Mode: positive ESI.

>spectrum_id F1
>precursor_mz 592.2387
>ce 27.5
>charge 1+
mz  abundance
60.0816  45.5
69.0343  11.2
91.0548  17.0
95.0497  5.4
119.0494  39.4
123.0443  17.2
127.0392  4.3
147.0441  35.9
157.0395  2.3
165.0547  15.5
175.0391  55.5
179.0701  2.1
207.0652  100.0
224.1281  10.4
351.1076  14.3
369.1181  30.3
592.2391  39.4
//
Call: Main product ions: 207.0652 C11H11O4+, 175.0391 C10H7O3+. Ion formula C29H38NO12+; adduct and structure open. Estimated probability 0.97.

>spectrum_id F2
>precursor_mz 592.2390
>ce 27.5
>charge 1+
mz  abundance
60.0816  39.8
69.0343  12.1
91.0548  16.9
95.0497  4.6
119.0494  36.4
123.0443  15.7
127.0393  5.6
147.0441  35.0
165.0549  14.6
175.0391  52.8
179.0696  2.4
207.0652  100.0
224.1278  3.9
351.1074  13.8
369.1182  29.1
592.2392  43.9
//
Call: Assigned ions: 369.1182 C17H21O9+, 207.0652 C11H11O4+, 175.0391 C10H7O3+, 147.0441 C9H7O2+, 119.0494 C8H7O+, 60.0816 C3H10N+. Ion formula C29H38NO12+; adduct and structure open. Estimated probability 0.97.

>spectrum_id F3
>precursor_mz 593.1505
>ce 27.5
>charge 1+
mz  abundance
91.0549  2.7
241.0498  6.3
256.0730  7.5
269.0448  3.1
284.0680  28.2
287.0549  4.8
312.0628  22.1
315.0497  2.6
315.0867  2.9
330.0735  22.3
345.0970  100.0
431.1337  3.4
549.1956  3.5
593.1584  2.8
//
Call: Fragments: 345.0970 C18H17O7+, 241.0498 C14H9O4+. C27H29O15+; most likely C27H28O15 as [M+H]+. No structure assigned. Estimated probability 0.94.
Structure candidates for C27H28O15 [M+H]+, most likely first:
  COc1cc(OC)c(-c2coc3cc(OC4OC(COC(=O)CC(=O)O)C(O)C(O)C4O)cc(O)c3c2=O)cc1OC (in silico) (15%)
  none of these (85%)

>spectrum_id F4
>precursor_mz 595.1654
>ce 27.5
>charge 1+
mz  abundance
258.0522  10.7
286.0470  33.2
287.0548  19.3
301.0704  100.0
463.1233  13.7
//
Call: Assigned ions: 463.1233 C22H23O11+, 301.0704 C16H13O6+, 287.0548 C15H11O6+. Ion formula C27H31O15+; adduct and structure open. Estimated probability 1.00.

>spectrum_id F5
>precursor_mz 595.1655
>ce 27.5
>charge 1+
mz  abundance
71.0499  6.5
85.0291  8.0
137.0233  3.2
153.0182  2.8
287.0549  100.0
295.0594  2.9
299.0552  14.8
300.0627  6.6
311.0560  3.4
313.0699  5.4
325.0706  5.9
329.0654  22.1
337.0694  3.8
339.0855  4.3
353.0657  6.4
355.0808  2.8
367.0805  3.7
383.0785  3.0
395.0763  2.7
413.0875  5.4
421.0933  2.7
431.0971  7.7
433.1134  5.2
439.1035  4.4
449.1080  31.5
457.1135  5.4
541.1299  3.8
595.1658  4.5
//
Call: Ion formula C27H31O15+; adduct and structure open. Estimated probability 1.00.

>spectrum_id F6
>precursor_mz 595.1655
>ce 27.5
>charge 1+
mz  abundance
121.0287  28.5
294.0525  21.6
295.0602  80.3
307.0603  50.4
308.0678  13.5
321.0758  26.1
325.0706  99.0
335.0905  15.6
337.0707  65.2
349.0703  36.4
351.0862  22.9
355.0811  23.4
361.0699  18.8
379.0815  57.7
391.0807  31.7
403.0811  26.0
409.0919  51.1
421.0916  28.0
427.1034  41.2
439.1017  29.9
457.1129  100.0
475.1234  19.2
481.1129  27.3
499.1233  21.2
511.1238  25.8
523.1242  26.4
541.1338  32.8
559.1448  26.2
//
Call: Level 2: Vicenin 2 | C27H30O15 | [M+H]+ | O=c1cc(-c2ccc(O)cc2)oc2c(C3OC(CO)C(O)C(O)C3O)c(O)c(C3OC(CO)C(O)C(O)C3O)c(O)c12 Ambiguous: 5,7-dihydroxy-3-(4-hydroxyphenyl)-6,8-bis[3,4,5-trihydroxy-6-(hydroxymethyl)oxan-2-yl]chromen-4-one (O=c1c(-c2ccc(O)cc2)coc2c(C3OC(CO)C(O)C(O)C3O)c(O)c(C3OC(CO)C(O)C(O)C3O)c(O)c12) fits too.

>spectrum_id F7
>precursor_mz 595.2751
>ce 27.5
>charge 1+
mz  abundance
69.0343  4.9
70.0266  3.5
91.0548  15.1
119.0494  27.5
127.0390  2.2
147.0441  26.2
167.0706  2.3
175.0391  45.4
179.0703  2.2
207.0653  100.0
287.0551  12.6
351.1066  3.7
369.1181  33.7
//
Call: Assigned ions: 369.1181 C17H21O9+, 207.0653 C11H11O4+, 175.0391 C10H7O3+. Ion formula C30H43O12+; adduct and structure open. Estimated probability 0.99.

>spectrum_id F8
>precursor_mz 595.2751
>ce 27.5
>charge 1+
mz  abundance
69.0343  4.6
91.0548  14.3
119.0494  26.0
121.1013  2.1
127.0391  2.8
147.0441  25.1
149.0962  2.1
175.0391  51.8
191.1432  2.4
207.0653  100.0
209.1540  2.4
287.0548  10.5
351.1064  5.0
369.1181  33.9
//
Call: Ion formula C30H43O12+; adduct and structure open. Estimated probability 0.99.

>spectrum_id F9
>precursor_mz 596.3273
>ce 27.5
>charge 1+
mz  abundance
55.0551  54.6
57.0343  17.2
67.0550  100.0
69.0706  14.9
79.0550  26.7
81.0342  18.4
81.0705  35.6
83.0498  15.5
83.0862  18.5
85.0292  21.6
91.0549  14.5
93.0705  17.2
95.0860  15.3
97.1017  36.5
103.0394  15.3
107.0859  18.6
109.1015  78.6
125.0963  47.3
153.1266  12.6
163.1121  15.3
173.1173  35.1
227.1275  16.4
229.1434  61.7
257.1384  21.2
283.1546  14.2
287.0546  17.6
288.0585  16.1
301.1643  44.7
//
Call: Main product ions: 109.1015 C8H13+, 67.0550 C5H7+. C27H50NO13+; most likely C27H46O13 as [M+NH4]+. No structure assigned. Estimated probability 0.93.

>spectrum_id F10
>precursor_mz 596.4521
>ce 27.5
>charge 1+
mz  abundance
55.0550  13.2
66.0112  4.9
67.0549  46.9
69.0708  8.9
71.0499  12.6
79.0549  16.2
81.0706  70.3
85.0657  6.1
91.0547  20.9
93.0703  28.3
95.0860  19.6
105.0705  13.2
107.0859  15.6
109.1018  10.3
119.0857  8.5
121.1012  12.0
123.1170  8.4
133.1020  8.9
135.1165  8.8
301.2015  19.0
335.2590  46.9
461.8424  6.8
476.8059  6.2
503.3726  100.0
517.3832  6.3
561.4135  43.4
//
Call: C34H62NO7+; most likely C34H58O7 as [M+NH4]+. No structure assigned. Estimated probability 0.90.

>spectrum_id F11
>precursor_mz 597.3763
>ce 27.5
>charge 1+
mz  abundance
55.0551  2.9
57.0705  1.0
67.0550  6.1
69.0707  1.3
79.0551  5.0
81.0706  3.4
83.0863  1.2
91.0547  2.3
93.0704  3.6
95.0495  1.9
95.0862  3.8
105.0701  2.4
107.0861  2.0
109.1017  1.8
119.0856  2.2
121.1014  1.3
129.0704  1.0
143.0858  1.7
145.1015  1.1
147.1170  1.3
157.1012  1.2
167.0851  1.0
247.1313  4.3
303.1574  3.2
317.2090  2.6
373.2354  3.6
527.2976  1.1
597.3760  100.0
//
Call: Main product ions: 79.0551 C6H7+, 67.0550 C5H7+. C34H54NaO7+; most likely C34H54O7 as [M+Na]+. No structure assigned. Estimated probability 0.93.

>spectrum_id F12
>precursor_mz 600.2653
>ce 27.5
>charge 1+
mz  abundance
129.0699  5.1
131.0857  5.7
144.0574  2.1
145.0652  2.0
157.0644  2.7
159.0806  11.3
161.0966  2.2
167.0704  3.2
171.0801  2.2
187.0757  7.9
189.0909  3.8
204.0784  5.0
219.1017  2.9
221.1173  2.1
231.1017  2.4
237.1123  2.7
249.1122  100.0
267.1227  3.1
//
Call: C28H42NO13+; most likely C28H38O13 as [M+NH4]+. No structure assigned. Estimated probability 1.00.
Structure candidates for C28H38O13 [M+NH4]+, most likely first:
  Lyoniresinol 9'-glucoside, COc1cc(C2c3c(cc(OC)c(O)c3OC)CC(CO)C2COC2OC(CO)C(O)C(O)C2O)cc(OC)c1O (26%)
  Lyoniresinol 9-glucoside, COc1cc(C2c3c(cc(OC)c(O)c3OC)CC(COC3OC(CO)C(O)C(O)C3O)C2CO)cc(OC)c1O (7%)
  none of these (67%)

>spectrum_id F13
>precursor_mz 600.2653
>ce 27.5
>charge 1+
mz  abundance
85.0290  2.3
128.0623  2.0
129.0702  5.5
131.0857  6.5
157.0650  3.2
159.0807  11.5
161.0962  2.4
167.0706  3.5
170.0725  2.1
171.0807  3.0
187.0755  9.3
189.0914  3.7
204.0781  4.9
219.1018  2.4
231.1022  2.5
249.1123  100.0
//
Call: C28H42NO13+; most likely C28H38O13 as [M+NH4]+. No structure assigned. Estimated probability 1.00.
Structure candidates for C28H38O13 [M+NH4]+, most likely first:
  Lyoniresinol 9'-glucoside, COc1cc(C2c3c(cc(OC)c(O)c3OC)CC(CO)C2COC2OC(CO)C(O)C(O)C2O)cc(OC)c1O (26%)
  Lyoniresinol 9-glucoside, COc1cc(C2c3c(cc(OC)c(O)c3OC)CC(COC3OC(CO)C(O)C(O)C3O)C2CO)cc(OC)c1O (7%)
  none of these (67%)

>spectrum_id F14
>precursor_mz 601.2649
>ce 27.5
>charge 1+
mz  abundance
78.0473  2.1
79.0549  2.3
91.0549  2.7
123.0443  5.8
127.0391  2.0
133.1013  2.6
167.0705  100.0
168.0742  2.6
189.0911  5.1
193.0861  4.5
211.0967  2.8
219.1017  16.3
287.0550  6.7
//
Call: Fragments: 287.0550 C15H11O6+, 219.1017 C13H15O3+, 167.0705 C9H11O3+, 123.0443 C7H7O2+. Ion formula C32H41O11+; adduct and structure open. Estimated probability 0.93.

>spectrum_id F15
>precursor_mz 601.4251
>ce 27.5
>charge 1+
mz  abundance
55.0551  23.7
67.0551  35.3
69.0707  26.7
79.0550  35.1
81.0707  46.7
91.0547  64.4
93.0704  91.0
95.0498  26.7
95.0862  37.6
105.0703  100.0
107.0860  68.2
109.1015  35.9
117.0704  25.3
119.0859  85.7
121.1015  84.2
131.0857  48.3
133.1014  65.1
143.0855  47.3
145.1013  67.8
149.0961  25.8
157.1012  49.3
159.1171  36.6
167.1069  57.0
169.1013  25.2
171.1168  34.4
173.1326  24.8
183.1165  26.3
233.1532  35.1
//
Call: Ion formula C40H57O4+; adduct and structure open. Estimated probability 0.99.

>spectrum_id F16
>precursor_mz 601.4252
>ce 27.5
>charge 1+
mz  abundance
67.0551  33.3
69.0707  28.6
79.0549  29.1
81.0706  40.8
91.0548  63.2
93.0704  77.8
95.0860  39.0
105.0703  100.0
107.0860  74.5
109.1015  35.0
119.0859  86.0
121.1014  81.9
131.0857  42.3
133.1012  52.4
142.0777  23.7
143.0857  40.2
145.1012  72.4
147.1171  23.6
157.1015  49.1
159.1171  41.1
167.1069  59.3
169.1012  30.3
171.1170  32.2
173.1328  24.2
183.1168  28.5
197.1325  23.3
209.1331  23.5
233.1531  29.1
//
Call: Ion formula C40H57O4+; adduct and structure open. Class: Prenol lipids. Estimated probability 1.00.

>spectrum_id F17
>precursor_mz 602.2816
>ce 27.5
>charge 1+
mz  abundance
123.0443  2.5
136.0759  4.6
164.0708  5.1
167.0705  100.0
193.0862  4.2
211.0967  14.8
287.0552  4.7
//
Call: C28H44NO13+; most likely C28H40O13 as [M+NH4]+. No structure assigned. Estimated probability 0.98.
Structure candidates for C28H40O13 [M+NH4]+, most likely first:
  COc1cc(CCCO)cc(OC)c1OC(CO)Cc1cc(OC)c(OC2OC(CO)C(O)C(O)C2O)c(OC)c1 (14%)
  COc1cc(CC(COC2OC(CO)C(O)C(O)C2O)Oc2c(OC)cc(CCCO)cc2OC)cc(OC)c1O (in silico) (5%)
  COc1cc(CC(CO)C(COC2OC(CO)C(O)C(O)C2O)Cc2cc(OC)c(O)c(OC)c2)cc(OC)c1O (3%)
  none of these (78%)

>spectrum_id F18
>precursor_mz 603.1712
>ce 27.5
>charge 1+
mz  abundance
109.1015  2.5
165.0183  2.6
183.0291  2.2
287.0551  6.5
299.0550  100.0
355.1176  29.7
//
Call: C29H31O14+; most likely C29H30O14 as [M+H]+. No structure assigned. Estimated probability 0.97.

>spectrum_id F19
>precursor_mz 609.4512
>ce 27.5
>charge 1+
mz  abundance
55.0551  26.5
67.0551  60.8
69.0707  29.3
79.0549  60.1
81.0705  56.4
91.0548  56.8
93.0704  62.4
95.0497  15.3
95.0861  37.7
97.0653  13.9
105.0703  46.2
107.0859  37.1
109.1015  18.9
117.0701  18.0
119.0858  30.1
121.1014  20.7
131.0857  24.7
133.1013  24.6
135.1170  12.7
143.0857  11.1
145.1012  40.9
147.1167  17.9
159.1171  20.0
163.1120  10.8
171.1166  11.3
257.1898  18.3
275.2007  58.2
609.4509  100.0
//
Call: Ion formula C39H61O5+; adduct and structure open. Estimated probability 0.93.

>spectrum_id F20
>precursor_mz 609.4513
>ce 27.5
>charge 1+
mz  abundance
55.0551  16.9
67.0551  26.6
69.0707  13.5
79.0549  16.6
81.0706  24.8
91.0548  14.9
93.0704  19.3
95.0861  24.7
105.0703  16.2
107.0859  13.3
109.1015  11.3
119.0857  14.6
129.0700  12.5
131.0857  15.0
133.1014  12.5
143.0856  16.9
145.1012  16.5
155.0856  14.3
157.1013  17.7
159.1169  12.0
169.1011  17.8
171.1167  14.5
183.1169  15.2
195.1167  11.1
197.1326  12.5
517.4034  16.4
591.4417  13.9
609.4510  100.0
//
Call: Peaks explained: 81.0706 C6H9+, 67.0551 C5H7+. Ion formula C39H61O5+; adduct and structure open. Estimated probability 0.95.

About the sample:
Organism listed for the study: Wisteria sinensis
Acquired on: Q Exactive
Title: Reference metabolome of Wisteria sinensis, several tissues, redundant spectra removed
